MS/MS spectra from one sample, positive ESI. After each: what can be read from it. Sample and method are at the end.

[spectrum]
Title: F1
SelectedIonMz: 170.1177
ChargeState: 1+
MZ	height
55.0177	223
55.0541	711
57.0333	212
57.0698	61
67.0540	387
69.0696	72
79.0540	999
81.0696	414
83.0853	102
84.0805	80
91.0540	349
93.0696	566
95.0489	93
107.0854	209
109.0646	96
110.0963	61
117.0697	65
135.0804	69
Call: Composition C9H16NO2+; not identified further. RT 13.5 min.
Peak formulas, by exact mass: 55.0177 C3H3O+ (C6H13NO lost); 55.0541 C4H7+ (C5H9NO2 lost); 57.0333 C3H5O+ (C6H11NO lost); 57.0698 C4H9+ (C5H7NO2 lost); 67.0540 C5H7+ (C4H9NO2 lost); 69.0696 C5H9+ (C4H7NO2 lost); 79.0540 C6H7+ (C3H9NO2 lost); 81.0696 C6H9+ (C3H7NO2 lost); 83.0853 C6H11+ (C3H5NO2 lost); 84.0805 C5H10N+ (C4H6O2 lost); 91.0540 C7H7+ (C2H9NO2 lost); 93.0696 C7H9+ (C2H7NO2 lost); 95.0489 C6H7O+ (C3H9NO lost); 107.0854 C8H11+ (CH5NO2 lost); 109.0646 C7H9O+ (C2H7NO lost); 110.0963 C7H12N+ (C2H4O2 lost); 117.0697 C9H9+ (2 H2O + NH3 lost); 135.0804 C9H11O+ (H2O + NH3 lost)

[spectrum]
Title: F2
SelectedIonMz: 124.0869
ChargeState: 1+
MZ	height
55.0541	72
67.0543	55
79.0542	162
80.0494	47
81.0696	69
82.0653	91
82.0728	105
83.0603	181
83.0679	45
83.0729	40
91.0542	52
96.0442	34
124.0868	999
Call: Composition C6H10N3+; not identified further. RT 13.5 min.
Peak formulas, by exact mass: 55.0541 C4H7+ (C2H3N3 lost); 67.0543 C5H7+ (CH3N3 lost); 80.0494 C5H6N+ (CH4N2 lost); 82.0653 C5H8N+ (CH2N2 lost); 83.0603 C4H7N2+ (C2H3N lost); 124.0868 C6H10N3+ precursor

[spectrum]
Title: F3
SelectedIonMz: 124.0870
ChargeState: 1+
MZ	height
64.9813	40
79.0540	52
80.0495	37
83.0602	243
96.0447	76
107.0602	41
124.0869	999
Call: Composition C6H10N3+; not identified further. Likely class: Diazines. RT 13.4 min.
Peak formulas, by exact mass: 80.0495 C5H6N+ (CH4N2 lost); 83.0602 C4H7N2+ (C2H3N lost); 107.0602 C6H7N2+ (NH3 lost); 124.0869 C6H10N3+ precursor

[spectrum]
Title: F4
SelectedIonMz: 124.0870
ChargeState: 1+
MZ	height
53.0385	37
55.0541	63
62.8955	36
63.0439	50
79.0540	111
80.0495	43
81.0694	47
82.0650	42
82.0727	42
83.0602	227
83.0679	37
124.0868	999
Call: Composition C6H10N3+; not identified further. RT 13.3 min.
Peak formulas, by exact mass: 53.0385 C4H5+ (C2H5N3 lost); 55.0541 C4H7+ (C2H3N3 lost); 80.0495 C5H6N+ (CH4N2 lost); 82.0650 C5H8N+ (CH2N2 lost); 83.0602 C4H7N2+ (C2H3N lost); 124.0868 C6H10N3+ precursor

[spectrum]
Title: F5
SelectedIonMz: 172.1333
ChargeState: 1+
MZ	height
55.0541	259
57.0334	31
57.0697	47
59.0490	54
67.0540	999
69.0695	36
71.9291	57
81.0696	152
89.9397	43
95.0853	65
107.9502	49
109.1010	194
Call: Composition C9H18NO2+; not identified further. RT 13.0 min.
Peak formulas, by exact mass: 55.0541 C4H7+ (C5H11NO2 lost); 57.0697 C4H9+ (C5H9NO2 lost); 59.0490 C3H7O+ (C6H11NO lost); 67.0540 C5H7+ (C4H11NO2 lost); 81.0696 C6H9+ (C3H9NO2 lost); 95.0853 C7H11+ (C2H7NO2 lost); 109.1010 C8H13+ (CH5NO2 lost)

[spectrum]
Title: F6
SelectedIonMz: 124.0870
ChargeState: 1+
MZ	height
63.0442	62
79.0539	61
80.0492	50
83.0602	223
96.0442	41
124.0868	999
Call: Composition C6H10N3+; not identified further. RT 13.4 min.
Peak formulas, by exact mass: 80.0492 C5H6N+ (CH4N2 lost); 83.0602 C4H7N2+ (C2H3N lost); 124.0868 C6H10N3+ precursor

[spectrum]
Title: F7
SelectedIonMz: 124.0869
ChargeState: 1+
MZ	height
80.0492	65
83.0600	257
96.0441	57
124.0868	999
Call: Composition C6H10N3+; not identified further. RT 12.8 min.
Peak formulas, by exact mass: 80.0492 C5H6N+ (CH4N2 lost); 83.0600 C4H7N2+ (C2H3N lost); 124.0868 C6H10N3+ precursor

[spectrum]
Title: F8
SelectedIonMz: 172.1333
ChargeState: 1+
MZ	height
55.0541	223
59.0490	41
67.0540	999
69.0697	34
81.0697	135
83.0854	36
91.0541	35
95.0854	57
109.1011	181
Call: Composition C9H18NO2+; not identified further. RT 13.5 min.
Peak formulas, by exact mass: 55.0541 C4H7+ (C5H11NO2 lost); 59.0490 C3H7O+ (C6H11NO lost); 67.0540 C5H7+ (C4H11NO2 lost); 81.0697 C6H9+ (C3H9NO2 lost); 95.0854 C7H11+ (C2H7NO2 lost); 109.1011 C8H13+ (CH5NO2 lost)

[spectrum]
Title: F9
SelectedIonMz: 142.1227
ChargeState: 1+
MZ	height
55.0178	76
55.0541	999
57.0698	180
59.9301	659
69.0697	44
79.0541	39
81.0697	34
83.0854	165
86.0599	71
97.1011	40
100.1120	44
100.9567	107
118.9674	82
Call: Composition C8H16NO+; not identified further. RT 13.5 min.
Peak formulas, by exact mass: 55.0178 C3H3O+ (C5H13N lost); 55.0541 C4H7+ (C4H9NO lost); 57.0698 C4H9+ (C4H7NO lost); 69.0697 C5H9+ (C3H7NO lost); 83.0854 C6H11+ (C2H5NO lost); 86.0599 C4H8NO+ (C4H8 lost); 97.1011 C7H13+ (CH3NO lost); 100.1120 C6H14N+ (C2H2O lost)

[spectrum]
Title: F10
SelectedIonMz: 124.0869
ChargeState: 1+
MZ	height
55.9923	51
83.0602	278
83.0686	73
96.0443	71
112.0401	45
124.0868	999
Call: Composition C6H10N3+; not identified further. RT 12.5 min.
Peak formulas, by exact mass: 83.0602 C4H7N2+ (C2H3N lost); 124.0868 C6H10N3+ precursor

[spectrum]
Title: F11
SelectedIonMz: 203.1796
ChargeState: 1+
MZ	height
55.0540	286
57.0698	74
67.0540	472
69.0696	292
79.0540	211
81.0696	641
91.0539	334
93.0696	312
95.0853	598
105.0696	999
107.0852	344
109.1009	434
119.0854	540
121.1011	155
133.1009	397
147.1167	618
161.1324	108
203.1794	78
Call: Composition C15H23+; not identified further. RT 12.6 min.
Peak formulas, by exact mass: 55.0540 C4H7+ (C11H16 lost); 57.0698 C4H9+ (C11H14 lost); 67.0540 C5H7+ (C10H16 lost); 69.0696 C5H9+ (C10H14 lost); 79.0540 C6H7+ (C9H16 lost); 81.0696 C6H9+ (C9H14 lost); 91.0539 C7H7+ (C8H16 lost); 93.0696 C7H9+ (C8H14 lost); 95.0853 C7H11+ (C8H12 lost); 105.0696 C8H9+ (C7H14 lost); 107.0852 C8H11+ (C7H12 lost); 109.1009 C8H13+ (C7H10 lost); 119.0854 C9H11+ (C6H12 lost); 121.1011 C9H13+ (C6H10 lost); 133.1009 C10H13+ (C5H10 lost); 147.1167 C11H15+ (C4H8 lost); 161.1324 C12H17+ (C3H6 lost); 203.1794 C15H23+ precursor

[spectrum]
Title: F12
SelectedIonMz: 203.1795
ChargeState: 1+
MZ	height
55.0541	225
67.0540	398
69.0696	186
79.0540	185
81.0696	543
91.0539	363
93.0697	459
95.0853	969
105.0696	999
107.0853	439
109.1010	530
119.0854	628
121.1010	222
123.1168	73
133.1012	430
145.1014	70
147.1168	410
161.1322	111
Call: Composition C15H23+; not identified further. RT 12.9 min.
Peak formulas, by exact mass: 55.0541 C4H7+ (C11H16 lost); 67.0540 C5H7+ (C10H16 lost); 69.0696 C5H9+ (C10H14 lost); 79.0540 C6H7+ (C9H16 lost); 81.0696 C6H9+ (C9H14 lost); 91.0539 C7H7+ (C8H16 lost); 93.0697 C7H9+ (C8H14 lost); 95.0853 C7H11+ (C8H12 lost); 105.0696 C8H9+ (C7H14 lost); 107.0853 C8H11+ (C7H12 lost); 109.1010 C8H13+ (C7H10 lost); 119.0854 C9H11+ (C6H12 lost); 121.1010 C9H13+ (C6H10 lost); 123.1168 C9H15+ (C6H8 lost); 133.1012 C10H13+ (C5H10 lost); 145.1014 C11H13+ (C4H10 lost); 147.1168 C11H15+ (C4H8 lost); 161.1322 C12H17+ (C3H6 lost)

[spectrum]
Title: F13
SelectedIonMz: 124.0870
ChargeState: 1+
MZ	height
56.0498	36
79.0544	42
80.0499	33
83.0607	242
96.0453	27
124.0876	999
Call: Composition C6H10N3+; not identified further. RT 13.8 min.
Peak formulas, by exact mass: 56.0498 C3H6N+ (C3H4N2 lost); 80.0499 C5H6N+ (CH4N2 lost); 83.0607 C4H7N2+ (C2H3N lost); 124.0876 C6H10N3+ precursor

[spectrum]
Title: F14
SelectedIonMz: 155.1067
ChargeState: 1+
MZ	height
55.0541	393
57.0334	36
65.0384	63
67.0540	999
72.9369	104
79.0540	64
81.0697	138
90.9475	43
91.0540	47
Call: Composition C9H15O2+; not identified further. RT 13.4 min.
Peak formulas, by exact mass: 55.0541 C4H7+ (C5H8O2 lost); 65.0384 C5H5+ (C4H10O2 lost); 67.0540 C5H7+ (C4H8O2 lost); 79.0540 C6H7+ (C3H8O2 lost); 81.0697 C6H9+ (C3H6O2 lost); 91.0540 C7H7+ (C2H8O2 lost)

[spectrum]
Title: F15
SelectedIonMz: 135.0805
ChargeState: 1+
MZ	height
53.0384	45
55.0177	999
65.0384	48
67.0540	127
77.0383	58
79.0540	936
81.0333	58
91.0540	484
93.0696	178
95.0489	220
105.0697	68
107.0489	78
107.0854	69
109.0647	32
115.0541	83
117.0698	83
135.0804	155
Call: Composition C9H11O+; not identified further. RT 13.5 min.
Peak formulas, by exact mass: 53.0384 C4H5+ (C5H6O lost); 55.0177 C3H3O+ (C6H8 lost); 65.0384 C5H5+ (C4H6O lost); 67.0540 C5H7+ (C4H4O lost); 77.0383 C6H5+ (C3H6O lost); 79.0540 C6H7+ (C3H4O lost); 81.0333 C5H5O+ (C4H6 lost); 91.0540 C7H7+ (C2H4O lost); 93.0696 C7H9+ (C2H2O lost); 95.0489 C6H7O+ (C3H4 lost); 105.0697 C8H9+ (CH2O lost); 107.0489 C7H7O+ (C2H4 lost); 107.0854 C8H11+ (CO lost); 117.0698 C9H9+ (H2O lost); 135.0804 C9H11O+ precursor

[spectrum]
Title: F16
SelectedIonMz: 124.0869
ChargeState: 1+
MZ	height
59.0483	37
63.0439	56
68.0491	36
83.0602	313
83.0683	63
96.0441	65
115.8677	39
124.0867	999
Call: Composition C6H10N3+; not identified further. RT 12.9 min.
Peak formulas, by exact mass: 68.0491 C4H6N+ (C2H4N2 lost); 83.0602 C4H7N2+ (C2H3N lost); 124.0867 C6H10N3+ precursor

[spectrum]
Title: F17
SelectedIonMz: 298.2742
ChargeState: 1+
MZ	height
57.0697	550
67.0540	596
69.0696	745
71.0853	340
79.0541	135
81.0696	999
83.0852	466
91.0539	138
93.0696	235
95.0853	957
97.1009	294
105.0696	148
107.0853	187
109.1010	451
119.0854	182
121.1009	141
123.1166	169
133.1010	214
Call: Composition C18H36NO2+; not identified further. RT 12.7 min.
Peak formulas, by exact mass: 57.0697 C4H9+; 67.0540 C5H7+; 69.0696 C5H9+; 71.0853 C5H11+; 79.0541 C6H7+; 81.0696 C6H9+; 83.0852 C6H11+; 91.0539 C7H7+; 93.0696 C7H9+; 95.0853 C7H11+; 97.1009 C7H13+; 105.0696 C8H9+ (C10H27NO2 lost); 107.0853 C8H11+ (C10H25NO2 lost); 109.1010 C8H13+ (C10H23NO2 lost); 119.0854 C9H11+ (C9H25NO2 lost); 121.1009 C9H13+ (C9H23NO2 lost); 123.1166 C9H15+ (C9H21NO2 lost); 133.1010 C10H13+ (C8H23NO2 lost)

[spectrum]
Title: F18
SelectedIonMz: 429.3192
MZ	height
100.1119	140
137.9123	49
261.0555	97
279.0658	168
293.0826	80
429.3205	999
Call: No annotation. RT 13.6 min.

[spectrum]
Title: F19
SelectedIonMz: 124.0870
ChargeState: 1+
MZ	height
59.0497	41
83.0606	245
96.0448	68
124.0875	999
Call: Composition C6H10N3+; not identified further. RT 13.1 min.
Peak formulas, by exact mass: 83.0606 C4H7N2+ (C2H3N lost); 124.0875 C6H10N3+ precursor

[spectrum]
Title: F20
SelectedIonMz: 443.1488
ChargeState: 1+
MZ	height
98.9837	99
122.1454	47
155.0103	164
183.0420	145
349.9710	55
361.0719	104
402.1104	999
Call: Unassigned. RT 13.3 min.

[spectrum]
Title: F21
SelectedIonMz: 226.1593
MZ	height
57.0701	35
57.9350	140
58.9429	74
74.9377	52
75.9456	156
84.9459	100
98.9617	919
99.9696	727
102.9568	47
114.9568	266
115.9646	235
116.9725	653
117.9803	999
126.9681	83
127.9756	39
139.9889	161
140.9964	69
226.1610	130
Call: Unassigned. RT 14.0 min.

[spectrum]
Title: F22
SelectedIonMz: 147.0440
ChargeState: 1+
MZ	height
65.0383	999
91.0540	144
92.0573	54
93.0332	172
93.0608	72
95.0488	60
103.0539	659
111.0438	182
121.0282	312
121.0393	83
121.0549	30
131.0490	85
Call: Composition C9H7O2+; not identified further. RT 12.7 min.
Peak formulas, by exact mass: 65.0383 C5H5+ (C4H2O2 lost); 91.0540 C7H7+ (C2O2 lost); 93.0332 C6H5O+ (C3H2O lost); 103.0539 C8H7+ (CO2 lost); 121.0282 C7H5O2+ (C2H2 lost)

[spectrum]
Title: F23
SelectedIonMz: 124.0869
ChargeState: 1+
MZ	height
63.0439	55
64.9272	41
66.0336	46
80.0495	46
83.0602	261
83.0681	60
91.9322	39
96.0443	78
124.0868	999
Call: Composition C6H10N3+; not identified further. RT 12.7 min.
Peak formulas, by exact mass: 66.0336 C4H4N+ (C2H6N2 lost); 80.0495 C5H6N+ (CH4N2 lost); 83.0602 C4H7N2+ (C2H3N lost); 124.0868 C6H10N3+ precursor

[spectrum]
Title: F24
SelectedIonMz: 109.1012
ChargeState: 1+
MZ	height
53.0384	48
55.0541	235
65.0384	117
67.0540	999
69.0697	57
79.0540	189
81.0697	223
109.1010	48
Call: Composition C8H13+; not identified further. RT 13.5 min.
Peak formulas, by exact mass: 53.0384 C4H5+ (C4H8 lost); 55.0541 C4H7+ (C4H6 lost); 65.0384 C5H5+ (C3H8 lost); 67.0540 C5H7+ (C3H6 lost); 69.0697 C5H9+ (C3H4 lost); 79.0540 C6H7+ (C2H6 lost); 81.0697 C6H9+ (C2H4 lost); 109.1010 C8H13+ precursor

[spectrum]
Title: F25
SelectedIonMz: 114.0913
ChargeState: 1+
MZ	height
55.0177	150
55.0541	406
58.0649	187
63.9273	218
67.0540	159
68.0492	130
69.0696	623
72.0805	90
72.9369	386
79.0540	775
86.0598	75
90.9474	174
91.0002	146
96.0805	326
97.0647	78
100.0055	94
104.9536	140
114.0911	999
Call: Composition C6H12NO+; not identified further. RT 12.7 min.
Peak formulas, by exact mass: 55.0177 C3H3O+ (C3H9N lost); 55.0541 C4H7+ (C2H5NO lost); 58.0649 C3H8N+ (C3H4O lost); 67.0540 C5H7+ (CH5NO lost); 68.0492 C4H6N+ (C2H6O lost); 69.0696 C5H9+ (CH3NO lost); 72.0805 C4H10N+ (C2H2O lost); 79.0540 C6H7+ (H2O + NH3 lost); 86.0598 C4H8NO+ (C2H4 lost); 96.0805 C6H10N+ (H2O lost); 97.0647 C6H9O+ (NH3 lost); 114.0911 C6H12NO+ precursor

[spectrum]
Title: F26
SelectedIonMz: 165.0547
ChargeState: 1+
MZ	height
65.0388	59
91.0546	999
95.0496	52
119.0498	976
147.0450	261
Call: Composition C9H9O3+; not identified further. Another ion of the same compound would help confirm this. RT 12.7 min.
Peak formulas, by exact mass: 65.0388 C5H5+ (C4H4O3 lost); 91.0546 C7H7+ (C2H2O3 lost); 95.0496 C6H7O+ (C3H2O2 lost); 119.0498 C8H7O+ (CH2O2 lost)

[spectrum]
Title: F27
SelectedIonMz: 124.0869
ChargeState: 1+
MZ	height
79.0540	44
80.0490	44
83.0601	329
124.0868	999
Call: Composition C6H10N3+; not identified further. RT 13.1 min.
Peak formulas, by exact mass: 80.0490 C5H6N+ (CH4N2 lost); 83.0601 C4H7N2+ (C2H3N lost); 124.0868 C6H10N3+ precursor

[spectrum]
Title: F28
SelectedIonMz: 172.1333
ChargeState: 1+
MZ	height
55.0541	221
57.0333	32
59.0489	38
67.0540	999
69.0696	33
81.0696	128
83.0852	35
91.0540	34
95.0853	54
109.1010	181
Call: Composition C9H18NO2+; not identified further. RT 13.9 min.
Peak formulas, by exact mass: 55.0541 C4H7+ (C5H11NO2 lost); 67.0540 C5H7+ (C4H11NO2 lost); 81.0696 C6H9+ (C3H9NO2 lost); 95.0853 C7H11+ (C2H7NO2 lost); 109.1010 C8H13+ (CH5NO2 lost)

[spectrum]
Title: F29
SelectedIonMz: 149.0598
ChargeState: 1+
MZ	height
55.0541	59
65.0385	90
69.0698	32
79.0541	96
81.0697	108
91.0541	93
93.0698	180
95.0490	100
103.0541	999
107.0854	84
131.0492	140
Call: Composition C9H9O2+; not identified further. RT 12.4 min.
Peak formulas, by exact mass: 65.0385 C5H5+ (C4H4O2 lost); 79.0541 C6H7+ (C3H2O2 lost); 91.0541 C7H7+ (C2H2O2 lost); 93.0698 C7H9+ (C2O2 lost); 95.0490 C6H7O+ (C3H2O lost); 103.0541 C8H7+ (CH2O2 lost); 131.0492 C9H7O+ (H2O lost)

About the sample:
Sample origin: Piper
Acquired on: Orbitrap ID-X
Preparation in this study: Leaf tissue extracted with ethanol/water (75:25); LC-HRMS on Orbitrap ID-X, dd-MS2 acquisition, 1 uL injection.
Material: leaf
Extract: ethanol/water 75:25
Method: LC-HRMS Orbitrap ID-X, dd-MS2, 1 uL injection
Project: Piper Plants LC-HRMS Screening
Tags: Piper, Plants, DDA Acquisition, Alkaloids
